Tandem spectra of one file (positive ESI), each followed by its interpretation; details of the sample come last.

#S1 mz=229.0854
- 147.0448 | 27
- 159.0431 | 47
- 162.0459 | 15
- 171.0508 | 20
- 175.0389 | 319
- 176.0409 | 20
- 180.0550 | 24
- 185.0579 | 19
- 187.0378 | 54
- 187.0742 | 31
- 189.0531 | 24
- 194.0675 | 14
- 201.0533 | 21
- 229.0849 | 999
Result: Ion formula C14H13O3+; adduct and structure open. tR 8.2 min.
Assigned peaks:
  147.0448 = C9H7O2+ (C5H6O lost)
  159.0431 = C10H7O2+ (C4H6O lost)
  175.0389 = C10H7O3+ (C4H6 lost)
  185.0579 = C12H9O2+ (C2H4O lost)
  187.0378 = C11H7O3+ (C3H6 lost)
  187.0742 = C12H11O2+ (C2H2O lost)
  189.0531 = C11H9O3+ (C3H4 lost)
  201.0533 = C12H9O3+ (C2H4 lost)
  229.0849 = C14H13O3+ (precursor)

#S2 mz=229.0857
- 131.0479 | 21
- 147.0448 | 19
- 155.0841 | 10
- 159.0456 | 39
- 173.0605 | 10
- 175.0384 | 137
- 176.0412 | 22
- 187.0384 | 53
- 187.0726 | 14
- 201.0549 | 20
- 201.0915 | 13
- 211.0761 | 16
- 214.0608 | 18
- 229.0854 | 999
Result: Ion formula C14H13O3+; adduct and structure open. tR 7.7 min.
Assigned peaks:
  131.0479 = C9H7O+ (C5H6O2 lost)
  147.0448 = C9H7O2+ (C5H6O lost)
  155.0841 = C12H11+ (C2H2O3 lost)
  173.0605 = C11H9O2+ (C3H4O lost)
  175.0384 = C10H7O3+ (C4H6 lost)
  187.0384 = C11H7O3+ (C3H6 lost)
  201.0549 = C12H9O3+ (C2H4 lost)
  201.0915 = C13H13O2+ (CO lost)
  211.0761 = C14H11O2+ (H2O lost)
  229.0854 = C14H13O3+ (precursor)

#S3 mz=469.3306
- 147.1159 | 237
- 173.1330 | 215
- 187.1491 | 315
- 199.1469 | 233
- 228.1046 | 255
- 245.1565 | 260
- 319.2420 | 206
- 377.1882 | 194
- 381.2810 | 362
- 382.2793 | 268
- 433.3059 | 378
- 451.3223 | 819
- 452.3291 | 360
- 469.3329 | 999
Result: Ion formula C30H45O4+; adduct and structure open. tR 7.3 min.
Ranked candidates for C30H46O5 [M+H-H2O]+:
  11-Anhydro-16-oxoalisol A, CC(CC(O)C(O)C(C)(C)O)C1=C2C=CC3C4(C)CCC(=O)C(C)(C)C4CCC3(C)C2(C)CC1=O: 0.30
  something else: 0.70
Assigned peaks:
  147.1159 = C11H15+
  173.1330 = C13H17+
  187.1491 = C14H19+
  199.1469 = C15H19+
  319.2420 = C24H31+ (C6H14O4 lost)
  381.2810 = C26H37O2+ (C4H8O2 lost)
  433.3059 = C30H41O2+ (2 H2O lost)
  451.3223 = C30H43O3+ (H2O lost)
  469.3329 = C30H45O4+ (precursor)

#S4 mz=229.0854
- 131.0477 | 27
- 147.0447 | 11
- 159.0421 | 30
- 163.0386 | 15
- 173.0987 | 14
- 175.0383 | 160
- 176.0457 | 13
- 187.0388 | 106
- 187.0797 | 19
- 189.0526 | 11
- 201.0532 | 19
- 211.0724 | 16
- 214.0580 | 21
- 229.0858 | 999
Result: Ion formula C14H13O3+; adduct and structure open. tR 8.7 min.
Assigned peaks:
  131.0477 = C9H7O+ (C5H6O2 lost)
  147.0447 = C9H7O2+ (C5H6O lost)
  163.0386 = C9H7O3+ (C5H6 lost)
  175.0383 = C10H7O3+ (C4H6 lost)
  187.0388 = C11H7O3+ (C3H6 lost)
  201.0532 = C12H9O3+ (C2H4 lost)
  229.0858 = C14H13O3+ (precursor)

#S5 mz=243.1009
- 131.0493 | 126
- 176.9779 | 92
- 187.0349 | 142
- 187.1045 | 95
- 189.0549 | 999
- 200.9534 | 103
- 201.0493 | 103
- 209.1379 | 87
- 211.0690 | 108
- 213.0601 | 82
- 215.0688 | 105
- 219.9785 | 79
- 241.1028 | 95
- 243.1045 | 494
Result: Ion formula C15H15O3+; adduct and structure open. Likely class: Coumarins and derivatives. tR 9.0 min.
Ranked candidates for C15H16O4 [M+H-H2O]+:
  Auraptenol, C=C(C)C(O)Cc1c(OC)ccc2ccc(=O)oc12: 0.18
  something else: 0.82
Assigned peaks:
  131.0493 = C9H7O+ (C6H8O2 lost)
  189.0549 = C11H9O3+ (C4H6 lost)
  215.0688 = C13H11O3+ (C2H4 lost)

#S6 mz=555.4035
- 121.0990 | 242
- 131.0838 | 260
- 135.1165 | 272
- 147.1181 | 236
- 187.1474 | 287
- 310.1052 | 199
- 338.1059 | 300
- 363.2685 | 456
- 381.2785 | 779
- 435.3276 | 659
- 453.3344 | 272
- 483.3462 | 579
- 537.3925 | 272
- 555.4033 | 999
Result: Ion formula C35H55O5+; adduct and structure open. tR 8.8 min.
Assigned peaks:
  135.1165 = C10H15+
  147.1181 = C11H15+
  187.1474 = C14H19+
  363.2685 = C26H35O+ (C9H20O4 lost)
  381.2785 = C26H37O2+ (C9H18O3 lost)
  435.3276 = C30H43O2+ (C5H12O3 lost)
  453.3344 = C30H45O3+ (C5H10O2 lost)
  483.3462 = C31H47O4+ (C4H8O lost)
  537.3925 = C35H53O4+ (H2O lost)
  555.4033 = C35H55O5+ (precursor)

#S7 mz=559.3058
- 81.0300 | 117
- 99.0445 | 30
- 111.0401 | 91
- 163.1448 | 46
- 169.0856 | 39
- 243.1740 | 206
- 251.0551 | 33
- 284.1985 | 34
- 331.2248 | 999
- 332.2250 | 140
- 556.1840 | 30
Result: Unknown. tR 7.4 min.

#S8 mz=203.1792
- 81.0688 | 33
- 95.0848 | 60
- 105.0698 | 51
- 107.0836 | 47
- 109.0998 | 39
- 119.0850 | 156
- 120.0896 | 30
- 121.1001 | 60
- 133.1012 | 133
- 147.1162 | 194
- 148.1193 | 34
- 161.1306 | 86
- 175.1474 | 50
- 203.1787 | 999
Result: Ion formula C15H23+; adduct and structure open. tR 8.0 min.
Assigned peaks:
  81.0688 = C6H9+ (C9H14 lost)
  95.0848 = C7H11+ (C8H12 lost)
  105.0698 = C8H9+ (C7H14 lost)
  109.0998 = C8H13+ (C7H10 lost)
  119.0850 = C9H11+ (C6H12 lost)
  121.1001 = C9H13+ (C6H10 lost)
  133.1012 = C10H13+ (C5H10 lost)
  147.1162 = C11H15+ (C4H8 lost)
  175.1474 = C13H19+ (C2H4 lost)
  203.1787 = C15H23+ (precursor)

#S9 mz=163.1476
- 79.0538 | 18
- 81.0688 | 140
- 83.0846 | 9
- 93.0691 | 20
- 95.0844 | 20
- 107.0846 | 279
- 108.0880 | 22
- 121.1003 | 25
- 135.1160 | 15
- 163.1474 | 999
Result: Ion formula C12H19+; adduct and structure open. tR 8.0 min.
Assigned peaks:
  79.0538 = C6H7+ (C6H12 lost)
  81.0688 = C6H9+ (C6H10 lost)
  93.0691 = C7H9+ (C5H10 lost)
  95.0844 = C7H11+ (C5H8 lost)
  107.0846 = C8H11+ (C4H8 lost)
  121.1003 = C9H13+ (C3H6 lost)
  135.1160 = C10H15+ (C2H4 lost)
  163.1474 = C12H19+ (precursor)

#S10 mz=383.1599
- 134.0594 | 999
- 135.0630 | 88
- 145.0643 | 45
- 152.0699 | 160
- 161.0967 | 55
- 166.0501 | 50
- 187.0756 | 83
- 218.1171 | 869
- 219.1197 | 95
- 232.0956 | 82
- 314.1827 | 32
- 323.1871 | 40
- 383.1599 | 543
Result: Ion C21H23N2O5+, likely [M+H]+ of C21H22N2O5; structure open. tR 7.3 min.
Assigned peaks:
  134.0594 = C8H8NO+
  145.0643 = C10H9O+
  152.0699 = C8H10NO2+
  161.0967 = C11H13O+
  166.0501 = C8H8NO3+
  187.0756 = C12H11O2+ (C9H12N2O3 lost)
  218.1171 = C13H16NO2+ (C8H7NO3 lost)
  232.0956 = C13H14NO3+ (C8H9NO2 lost)
  383.1599 = C21H23N2O5+ (precursor)

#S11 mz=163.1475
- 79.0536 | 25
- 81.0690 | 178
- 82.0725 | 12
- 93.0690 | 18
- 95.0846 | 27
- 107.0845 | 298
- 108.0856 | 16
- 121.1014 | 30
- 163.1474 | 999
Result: Ion formula C12H19+; adduct and structure open. tR 7.9 min.
Assigned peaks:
  79.0536 = C6H7+ (C6H12 lost)
  81.0690 = C6H9+ (C6H10 lost)
  93.0690 = C7H9+ (C5H10 lost)
  95.0846 = C7H11+ (C5H8 lost)
  107.0845 = C8H11+ (C4H8 lost)
  121.1014 = C9H13+ (C3H6 lost)
  163.1474 = C12H19+ (precursor)

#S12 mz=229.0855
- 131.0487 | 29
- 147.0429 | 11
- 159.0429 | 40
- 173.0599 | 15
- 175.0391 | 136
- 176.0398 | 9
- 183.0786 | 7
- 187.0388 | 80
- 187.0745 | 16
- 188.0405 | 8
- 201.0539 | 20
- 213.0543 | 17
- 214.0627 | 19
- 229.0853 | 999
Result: Ion formula C14H13O3+; adduct and structure open. tR 7.7 min.
Assigned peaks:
  131.0487 = C9H7O+ (C5H6O2 lost)
  147.0429 = C9H7O2+ (C5H6O lost)
  159.0429 = C10H7O2+ (C4H6O lost)
  173.0599 = C11H9O2+ (C3H4O lost)
  175.0391 = C10H7O3+ (C4H6 lost)
  183.0786 = C13H11O+ (CH2O2 lost)
  187.0388 = C11H7O3+ (C3H6 lost)
  187.0745 = C12H11O2+ (C2H2O lost)
  201.0539 = C12H9O3+ (C2H4 lost)
  213.0543 = C13H9O3+ (CH4 lost)
  229.0853 = C14H13O3+ (precursor)

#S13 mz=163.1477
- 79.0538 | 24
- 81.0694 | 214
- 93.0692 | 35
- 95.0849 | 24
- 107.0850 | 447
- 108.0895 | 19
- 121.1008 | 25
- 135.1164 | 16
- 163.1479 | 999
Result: Ion formula C12H19+; adduct and structure open. tR 8.0 min.
Assigned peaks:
  79.0538 = C6H7+ (C6H12 lost)
  81.0694 = C6H9+ (C6H10 lost)
  93.0692 = C7H9+ (C5H10 lost)
  95.0849 = C7H11+ (C5H8 lost)
  107.0850 = C8H11+ (C4H8 lost)
  121.1008 = C9H13+ (C3H6 lost)
  163.1479 = C12H19+ (precursor)

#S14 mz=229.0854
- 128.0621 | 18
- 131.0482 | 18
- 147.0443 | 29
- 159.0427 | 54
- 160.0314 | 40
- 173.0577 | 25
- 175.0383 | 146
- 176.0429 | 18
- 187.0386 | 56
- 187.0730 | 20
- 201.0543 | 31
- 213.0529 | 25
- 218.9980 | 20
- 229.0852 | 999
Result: Ion formula C14H13O3+; adduct and structure open. tR 8.2 min.
Assigned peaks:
  131.0482 = C9H7O+ (C5H6O2 lost)
  147.0443 = C9H7O2+ (C5H6O lost)
  159.0427 = C10H7O2+ (C4H6O lost)
  175.0383 = C10H7O3+ (C4H6 lost)
  187.0386 = C11H7O3+ (C3H6 lost)
  201.0543 = C12H9O3+ (C2H4 lost)
  213.0529 = C13H9O3+ (CH4 lost)
  229.0852 = C14H13O3+ (precursor)

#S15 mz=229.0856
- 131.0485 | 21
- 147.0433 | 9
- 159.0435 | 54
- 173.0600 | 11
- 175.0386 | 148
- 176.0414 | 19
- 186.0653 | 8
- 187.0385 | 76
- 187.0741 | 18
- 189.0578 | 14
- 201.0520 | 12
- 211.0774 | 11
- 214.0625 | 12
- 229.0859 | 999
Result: Ion formula C14H13O3+; adduct and structure open. tR 7.6 min.
Assigned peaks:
  131.0485 = C9H7O+ (C5H6O2 lost)
  147.0433 = C9H7O2+ (C5H6O lost)
  159.0435 = C10H7O2+ (C4H6O lost)
  173.0600 = C11H9O2+ (C3H4O lost)
  175.0386 = C10H7O3+ (C4H6 lost)
  187.0385 = C11H7O3+ (C3H6 lost)
  187.0741 = C12H11O2+ (C2H2O lost)
  229.0859 = C14H13O3+ (precursor)

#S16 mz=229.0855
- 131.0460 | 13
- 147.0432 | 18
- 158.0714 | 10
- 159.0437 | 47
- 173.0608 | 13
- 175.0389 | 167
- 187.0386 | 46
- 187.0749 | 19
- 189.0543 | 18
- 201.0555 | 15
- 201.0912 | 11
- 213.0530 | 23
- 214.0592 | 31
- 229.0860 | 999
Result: Ion formula C14H13O3+; adduct and structure open. tR 8.2 min.
Assigned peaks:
  147.0432 = C9H7O2+ (C5H6O lost)
  159.0437 = C10H7O2+ (C4H6O lost)
  173.0608 = C11H9O2+ (C3H4O lost)
  175.0389 = C10H7O3+ (C4H6 lost)
  187.0386 = C11H7O3+ (C3H6 lost)
  187.0749 = C12H11O2+ (C2H2O lost)
  189.0543 = C11H9O3+ (C3H4 lost)
  201.0555 = C12H9O3+ (C2H4 lost)
  201.0912 = C13H13O2+ (CO lost)
  213.0530 = C13H9O3+ (CH4 lost)
  229.0860 = C14H13O3+ (precursor)

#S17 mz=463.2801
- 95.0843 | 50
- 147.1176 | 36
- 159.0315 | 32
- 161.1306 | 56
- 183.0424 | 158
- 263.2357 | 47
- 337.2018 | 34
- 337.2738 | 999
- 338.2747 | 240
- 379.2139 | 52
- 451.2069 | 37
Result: Ion C23H44O7P+, likely [M+H]+ of C23H43O7P; structure open. tR 8.1 min.
Ranked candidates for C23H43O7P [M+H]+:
  CCCCCC=CCC=CCCCCCCCC(=O)OCC(O)COP(=O)(O)OCC: 0.50
  CCCCCC=CCC=CCCCCCCCC(=O)OCC(O)COP(=O)(OC)OC (in silico): 0.04
  CCCCCC=CCC=CCCCCCCCC(=O)OC(CO)COP(=O)(O)OCC (in silico): 0.03
  something else: 0.43
Assigned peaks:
  95.0843 = C7H11+
  263.2357 = C18H31O+
  337.2738 = C21H37O3+ (C2H7O4P lost)

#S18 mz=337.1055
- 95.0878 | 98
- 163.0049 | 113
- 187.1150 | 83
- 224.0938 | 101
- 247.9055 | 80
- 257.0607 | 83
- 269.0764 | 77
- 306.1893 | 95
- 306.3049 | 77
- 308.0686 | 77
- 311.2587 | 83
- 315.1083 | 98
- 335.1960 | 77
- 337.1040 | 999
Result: No confident match or formula. tR 8.5 min.

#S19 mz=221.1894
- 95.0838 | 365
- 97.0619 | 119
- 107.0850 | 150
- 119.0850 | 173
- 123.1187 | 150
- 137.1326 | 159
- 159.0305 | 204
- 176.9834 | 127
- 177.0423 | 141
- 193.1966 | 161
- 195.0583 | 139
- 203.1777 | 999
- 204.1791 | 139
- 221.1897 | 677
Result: Ion formula C15H25O+; adduct and structure open. tR 8.3 min.
Assigned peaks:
  107.0850 = C8H11+ (C7H14O lost)
  119.0850 = C9H11+ (C6H14O lost)
  137.1326 = C10H17+ (C5H8O lost)
  193.1966 = C14H25+ (CO lost)
  203.1777 = C15H23+ (H2O lost)
  221.1897 = C15H25O+ (precursor)

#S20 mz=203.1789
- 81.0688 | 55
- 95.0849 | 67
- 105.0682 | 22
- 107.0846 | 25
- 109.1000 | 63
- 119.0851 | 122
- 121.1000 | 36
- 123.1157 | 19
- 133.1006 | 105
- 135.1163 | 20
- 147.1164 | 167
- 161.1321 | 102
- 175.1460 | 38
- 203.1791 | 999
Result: Ion formula C15H23+; adduct and structure open. tR 8.0 min.
Assigned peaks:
  81.0688 = C6H9+ (C9H14 lost)
  95.0849 = C7H11+ (C8H12 lost)
  107.0846 = C8H11+ (C7H12 lost)
  109.1000 = C8H13+ (C7H10 lost)
  119.0851 = C9H11+ (C6H12 lost)
  121.1000 = C9H13+ (C6H10 lost)
  123.1157 = C9H15+ (C6H8 lost)
  133.1006 = C10H13+ (C5H10 lost)
  135.1163 = C10H15+ (C5H8 lost)
  147.1164 = C11H15+ (C4H8 lost)
  161.1321 = C12H17+ (C3H6 lost)
  203.1791 = C15H23+ (precursor)

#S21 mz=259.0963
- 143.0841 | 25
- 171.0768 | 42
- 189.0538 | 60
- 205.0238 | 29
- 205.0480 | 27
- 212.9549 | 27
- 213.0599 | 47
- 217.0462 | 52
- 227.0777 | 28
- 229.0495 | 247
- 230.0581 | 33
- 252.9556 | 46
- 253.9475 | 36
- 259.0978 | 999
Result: Ion formula C15H15O4+; adduct and structure open. tR 7.5 min.
Ranked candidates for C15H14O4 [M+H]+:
  Alloxanthoxyletin, COc1cc2oc(=O)ccc2c2c1C=CC(C)(C)O2: 0.09
  4-methoxy-8,8-dimethylpyrano[2,3-f]chromen-2-one, COc1cc(=O)oc2c3c(ccc12)OC(C)(C)C=C3: 0.09
  5-Methoxyseselin, COc1cc2c(c3oc(=O)ccc13)C=CC(C)(C)O2: 0.07
  Xanthoxyletin, COc1c2c(cc3oc(=O)ccc13)OC(C)(C)C=C2: 0.04
  something else: 0.71
Assigned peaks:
  143.0841 = C11H11+ (C4H4O4 lost)
  189.0538 = C11H9O3+ (C4H6O lost)
  205.0480 = C11H9O4+ (C4H6 lost)
  229.0495 = C13H9O4+ (C2H6 lost)
  259.0978 = C15H15O4+ (precursor)

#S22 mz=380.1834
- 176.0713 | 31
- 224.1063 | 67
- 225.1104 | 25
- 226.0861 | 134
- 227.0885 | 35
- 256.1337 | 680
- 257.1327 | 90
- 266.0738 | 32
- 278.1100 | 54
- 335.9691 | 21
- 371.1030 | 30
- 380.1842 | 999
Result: Ion C21H27NNaO4+, likely [M+Na]+ of C21H27NO4; structure open. tR 7.5 min.
Assigned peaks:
  176.0713 = C10H10NO2+
  226.0861 = C14H12NO2+ (C7H15NaO2 lost)
  256.1337 = C16H18NO2+ (C5H9NaO2 lost)
  257.1327 = C20H17+ (CH10NNaO4 lost)
  380.1842 = C21H27NNaO4+ (precursor)

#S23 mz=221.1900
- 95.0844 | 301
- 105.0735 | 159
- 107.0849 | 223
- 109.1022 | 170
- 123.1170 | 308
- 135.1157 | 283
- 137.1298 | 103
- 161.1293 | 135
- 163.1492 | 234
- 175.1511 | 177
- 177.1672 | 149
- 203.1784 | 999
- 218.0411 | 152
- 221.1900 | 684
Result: Ion formula C15H25O+; adduct and structure open. tR 7.4 min.
Assigned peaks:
  95.0844 = C7H11+ (C8H14O lost)
  107.0849 = C8H11+ (C7H14O lost)
  109.1022 = C8H13+ (C7H12O lost)
  123.1170 = C9H15+ (C6H10O lost)
  135.1157 = C10H15+ (C5H10O lost)
  163.1492 = C12H19+ (C3H6O lost)
  203.1784 = C15H23+ (H2O lost)
  221.1900 = C15H25O+ (precursor)

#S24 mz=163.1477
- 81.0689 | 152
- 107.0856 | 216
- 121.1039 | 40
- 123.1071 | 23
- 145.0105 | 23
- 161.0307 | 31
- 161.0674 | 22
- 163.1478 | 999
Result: Ion formula C12H19+; adduct and structure open. tR 7.5 min.
Assigned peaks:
  81.0689 = C6H9+ (C6H10 lost)
  107.0856 = C8H11+ (C4H8 lost)
  163.1478 = C12H19+ (precursor)

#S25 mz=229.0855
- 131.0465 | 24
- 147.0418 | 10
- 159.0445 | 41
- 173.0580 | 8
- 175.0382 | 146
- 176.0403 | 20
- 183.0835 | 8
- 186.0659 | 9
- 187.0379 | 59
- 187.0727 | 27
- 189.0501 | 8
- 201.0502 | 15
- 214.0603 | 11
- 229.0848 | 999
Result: Ion C14H13O3+, likely [M+H]+ of C14H12O3; structure open. tR 8.2 min.
Ranked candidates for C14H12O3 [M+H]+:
  Seselin, CC1(C)C=Cc2c(ccc3ccc(=O)oc23)O1: 0.19
  Xanthyletin, CC1(C)C=Cc2cc3ccc(=O)oc3cc2O1: 0.11
  something else: 0.70
Assigned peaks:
  159.0445 = C10H7O2+ (C4H6O lost)
  173.0580 = C11H9O2+ (C3H4O lost)
  175.0382 = C10H7O3+ (C4H6 lost)
  187.0379 = C11H7O3+ (C3H6 lost)
  229.0848 = C14H13O3+ (precursor)

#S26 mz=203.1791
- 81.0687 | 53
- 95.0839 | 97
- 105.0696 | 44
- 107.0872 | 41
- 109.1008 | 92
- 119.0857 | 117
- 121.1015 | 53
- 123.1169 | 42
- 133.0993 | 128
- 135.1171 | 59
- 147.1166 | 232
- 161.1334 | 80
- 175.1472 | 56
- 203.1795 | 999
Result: Ion formula C15H23+; adduct and structure open. tR 8.0 min.
Assigned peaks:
  81.0687 = C6H9+ (C9H14 lost)
  95.0839 = C7H11+ (C8H12 lost)
  105.0696 = C8H9+ (C7H14 lost)
  109.1008 = C8H13+ (C7H10 lost)
  119.0857 = C9H11+ (C6H12 lost)
  121.1015 = C9H13+ (C6H10 lost)
  123.1169 = C9H15+ (C6H8 lost)
  135.1171 = C10H15+ (C5H8 lost)
  147.1166 = C11H15+ (C4H8 lost)
  161.1334 = C12H17+ (C3H6 lost)
  175.1472 = C13H19+ (C2H4 lost)
  203.1795 = C15H23+ (precursor)

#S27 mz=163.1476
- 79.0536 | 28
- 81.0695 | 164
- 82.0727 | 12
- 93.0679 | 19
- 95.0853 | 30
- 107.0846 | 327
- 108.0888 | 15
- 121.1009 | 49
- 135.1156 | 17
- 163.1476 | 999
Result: Ion formula C12H19+; adduct and structure open. tR 8.0 min.
Assigned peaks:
  79.0536 = C6H7+ (C6H12 lost)
  81.0695 = C6H9+ (C6H10 lost)
  95.0853 = C7H11+ (C5H8 lost)
  107.0846 = C8H11+ (C4H8 lost)
  121.1009 = C9H13+ (C3H6 lost)
  135.1156 = C10H15+ (C2H4 lost)
  163.1476 = C12H19+ (precursor)

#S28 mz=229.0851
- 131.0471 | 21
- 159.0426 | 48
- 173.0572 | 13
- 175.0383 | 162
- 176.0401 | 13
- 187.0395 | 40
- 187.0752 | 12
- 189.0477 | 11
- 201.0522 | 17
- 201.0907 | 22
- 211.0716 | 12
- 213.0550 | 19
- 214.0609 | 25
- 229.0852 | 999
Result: Ion formula C14H13O3+; adduct and structure open. tR 8.2 min.
Assigned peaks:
  159.0426 = C10H7O2+ (C4H6O lost)
  175.0383 = C10H7O3+ (C4H6 lost)
  187.0395 = C11H7O3+ (C3H6 lost)
  187.0752 = C12H11O2+ (C2H2O lost)
  201.0907 = C13H13O2+ (CO lost)
  213.0550 = C13H9O3+ (CH4 lost)
  229.0852 = C14H13O3+ (precursor)

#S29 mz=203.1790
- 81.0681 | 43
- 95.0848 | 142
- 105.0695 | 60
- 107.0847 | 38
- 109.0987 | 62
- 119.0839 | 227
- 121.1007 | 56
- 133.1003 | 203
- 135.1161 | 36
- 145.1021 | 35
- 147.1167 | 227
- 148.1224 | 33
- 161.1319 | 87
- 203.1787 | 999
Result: Ion formula C15H23+; adduct and structure open. tR 7.9 min.
Assigned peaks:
  95.0848 = C7H11+ (C8H12 lost)
  105.0695 = C8H9+ (C7H14 lost)
  107.0847 = C8H11+ (C7H12 lost)
  119.0839 = C9H11+ (C6H12 lost)
  121.1007 = C9H13+ (C6H10 lost)
  133.1003 = C10H13+ (C5H10 lost)
  135.1161 = C10H15+ (C5H8 lost)
  145.1021 = C11H13+ (C4H10 lost)
  147.1167 = C11H15+ (C4H8 lost)
  161.1319 = C12H17+ (C3H6 lost)
  203.1787 = C15H23+ (precursor)

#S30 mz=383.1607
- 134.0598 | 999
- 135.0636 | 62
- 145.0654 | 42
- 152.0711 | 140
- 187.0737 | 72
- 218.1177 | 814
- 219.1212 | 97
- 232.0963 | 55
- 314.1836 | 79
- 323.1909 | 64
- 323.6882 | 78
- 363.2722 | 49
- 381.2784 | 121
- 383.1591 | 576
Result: Ion C21H23N2O5+, likely [M+H]+ of C21H22N2O5; structure open. tR 7.3 min.
Assigned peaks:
  134.0598 = C8H8NO+
  145.0654 = C10H9O+
  152.0711 = C8H10NO2+
  187.0737 = C12H11O2+ (C9H12N2O3 lost)
  218.1177 = C13H16NO2+ (C8H7NO3 lost)
  232.0963 = C13H14NO3+ (C8H9NO2 lost)
  383.1591 = C21H23N2O5+ (precursor)

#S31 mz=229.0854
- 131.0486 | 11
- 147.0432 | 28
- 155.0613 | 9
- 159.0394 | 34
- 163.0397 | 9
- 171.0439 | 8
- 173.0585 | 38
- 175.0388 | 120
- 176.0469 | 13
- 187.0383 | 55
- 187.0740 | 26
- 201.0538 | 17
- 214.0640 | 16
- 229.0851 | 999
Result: Ion formula C14H13O3+; adduct and structure open. tR 8.8 min.
Assigned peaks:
  131.0486 = C9H7O+ (C5H6O2 lost)
  147.0432 = C9H7O2+ (C5H6O lost)
  163.0397 = C9H7O3+ (C5H6 lost)
  171.0439 = C11H7O2+ (C3H6O lost)
  173.0585 = C11H9O2+ (C3H4O lost)
  175.0388 = C10H7O3+ (C4H6 lost)
  187.0383 = C11H7O3+ (C3H6 lost)
  187.0740 = C12H11O2+ (C2H2O lost)
  201.0538 = C12H9O3+ (C2H4 lost)
  229.0851 = C14H13O3+ (precursor)

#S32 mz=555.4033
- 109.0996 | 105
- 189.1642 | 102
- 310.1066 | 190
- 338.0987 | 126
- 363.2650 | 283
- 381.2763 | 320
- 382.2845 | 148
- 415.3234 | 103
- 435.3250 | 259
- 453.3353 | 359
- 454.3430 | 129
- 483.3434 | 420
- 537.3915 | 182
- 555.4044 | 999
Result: Ion formula C35H55O5+; adduct and structure open. tR 8.7 min.
Assigned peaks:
  189.1642 = C14H21+
  363.2650 = C26H35O+ (C9H20O4 lost)
  381.2763 = C26H37O2+ (C9H18O3 lost)
  415.3234 = C27H43O3+ (C8H12O2 lost)
  435.3250 = C30H43O2+ (C5H12O3 lost)
  453.3353 = C30H45O3+ (C5H10O2 lost)
  483.3434 = C31H47O4+ (C4H8O lost)
  537.3915 = C35H53O4+ (H2O lost)
  555.4044 = C35H55O5+ (precursor)

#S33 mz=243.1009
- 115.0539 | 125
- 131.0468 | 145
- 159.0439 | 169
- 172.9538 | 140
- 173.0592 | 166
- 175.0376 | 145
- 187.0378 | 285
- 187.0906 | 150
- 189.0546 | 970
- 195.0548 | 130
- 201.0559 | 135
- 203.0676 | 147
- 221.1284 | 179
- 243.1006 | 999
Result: Ion formula C15H15O3+; adduct and structure open. tR 7.9 min.
Assigned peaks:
  115.0539 = C9H7+ (C6H8O3 lost)
  159.0439 = C10H7O2+ (C5H8O lost)
  173.0592 = C11H9O2+ (C4H6O lost)
  175.0376 = C10H7O3+ (C5H8 lost)
  187.0378 = C11H7O3+ (C4H8 lost)
  189.0546 = C11H9O3+ (C4H6 lost)
  201.0559 = C12H9O3+ (C3H6 lost)
  243.1006 = C15H15O3+ (precursor)

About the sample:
Sample origin: Citrus sinensis
MS platform: maXis 4G
Preparation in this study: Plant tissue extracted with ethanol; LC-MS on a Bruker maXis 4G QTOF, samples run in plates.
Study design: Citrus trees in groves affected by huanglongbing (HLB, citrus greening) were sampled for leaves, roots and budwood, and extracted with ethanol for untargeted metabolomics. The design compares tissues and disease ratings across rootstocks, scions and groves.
Strain: Ruby Red
Material: Roots
Hlb disease rating: 4.5
Health: Sick
Genotype: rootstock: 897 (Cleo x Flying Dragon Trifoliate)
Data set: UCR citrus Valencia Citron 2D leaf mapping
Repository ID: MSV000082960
